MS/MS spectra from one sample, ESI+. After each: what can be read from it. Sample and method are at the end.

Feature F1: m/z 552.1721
166.0500:16[C8H8NO3+] 175.0389:11[C10H7O3+] 184.0605:60[C8H10NO4+] 207.0652:100[C11H11O4+] 323.0925:4[C19H15O5+] 351.1071:5[C17H19O8+] 369.1185:4
Ion formula C25H30NO13+; adduct and structure open. It comes off at 4.3 min.

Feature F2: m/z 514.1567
125.0598:5[C7H9O2+] 127.0392:3 139.0390:3 151.0391:100[C8H7O3+] 167.0339:23[C8H7O4+] 169.0496:78[C8H9O4+]
Likely formula C22H24O13 ([M+NH4]+, ion C22H28NO13+). Class: Tannins. It comes off at 4.3 min.
Candidates for C22H24O13 [M+NH4]+, with the chance of each: COc1cc(C(=O)Oc2cc(OC3OC(CO)C(O)C(O)C3O)cc(O)c2CC(=O)O)ccc1O (12%) | not listed (88%)

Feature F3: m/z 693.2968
85.0290:19[C4H5O2+] 103.0393:22[C4H7O3+] 109.0286:7[C6H5O2+] 127.0391:41 145.0496:34[C6H9O4+] 149.0962:20[C10H13O+] 163.0601:27[C6H11O5+] 189.1274:19[C13H17O+] 193.0491:6[C10H9O4+] 207.0649:9[C11H11O4+] 207.1380:100[C13H19O2+] 271.0817:11[C12H15O7+] 289.0923:6[C12H17O8+] 307.1027:10[C12H19O9+]
Ion formula C31H49O17+; adduct and structure open. It comes off at 4.3 min.

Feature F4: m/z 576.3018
85.0290:7[C4H5O2+] 103.0394:7[C4H7O3+] 123.0806:3 127.0391:13 145.0496:16[C6H9O4+] 149.0961:17[C10H13O+] 161.1324:3 163.0601:15[C6H11O5+] 189.1273:14[C13H17O+] 207.1379:100[C13H19O2+] 271.0809:3 307.1022:7[C12H19O9+]
Likely formula C27H42O12 ([M+NH4]+, ion C27H46NO12+). It comes off at 4.4 min.

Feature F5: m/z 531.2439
85.0290:14[C4H5O2+] 95.0860:5[C7H11+] 97.0288:3 103.0394:17[C4H7O3+] 109.0288:3 123.0806:5[C8H11O+] 127.0391:23 145.0496:22[C6H9O4+] 149.0961:29[C10H13O+] 161.1324:4[C12H17+] 163.0601:18[C6H11O5+] 189.1274:19[C13H17O+] 207.0648:4 207.1380:100[C13H19O2+]
Ion formula C25H39O12+; adduct and structure open. It comes off at 4.2 min.

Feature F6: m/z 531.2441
85.0290:14[C4H5O2+] 95.0860:10[C7H11+] 103.0393:17[C4H7O3+] 113.0600:5[C6H9O2+] 123.0807:10[C8H11O+] 127.0391:25 135.1169:5[C10H15+] 145.0496:21[C6H9O4+] 149.0962:35[C10H13O+] 161.1325:6[C12H17+] 163.0600:13[C6H11O5+] 165.1273:4 189.1274:24[C13H17O+] 207.1380:100[C13H19O2+]
Ion formula C25H39O12+; adduct and structure open. It comes off at 4.4 min.

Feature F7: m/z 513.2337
85.0290:9[C4H5O2+] 103.0394:8[C4H7O3+] 109.0288:19[C6H5O2+] 123.0807:9[C8H11O+] 127.0391:18 145.0497:10[C6H9O4+] 149.0963:15[C10H13O+] 161.1325:5[C12H17+] 163.0603:5[C6H11O5+] 189.1274:40[C13H17O+] 207.0652:5[C11H11O4+] 207.1380:100[C13H19O2+] 323.0916:25 340.0934:5
Ion formula C25H37O11+; adduct and structure open. It comes off at 4.2 min.

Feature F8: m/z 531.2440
85.0290:68[C4H5O2+] 97.0290:17[C5H5O2+] 103.0394:65[C4H7O3+] 109.0288:15[C6H5O2+] 127.0391:89 137.0961:65[C9H13O+] 145.0496:100[C6H9O4+] 163.0601:81[C6H11O5+] 189.1273:21[C13H17O+] 207.0653:56[C11H11O4+] 207.1380:61[C13H19O2+] 307.1020:16[C12H19O9+] 323.0912:18 341.1018:16
Likely formula C25H38O12 ([M+H]+, ion C25H39O12+). It comes off at 4.3 min.

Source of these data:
Species: Clusia rosea
Instrument: Orbitrap Fusion
Setting: botanical garden, adult live plants
Material: leaf
Data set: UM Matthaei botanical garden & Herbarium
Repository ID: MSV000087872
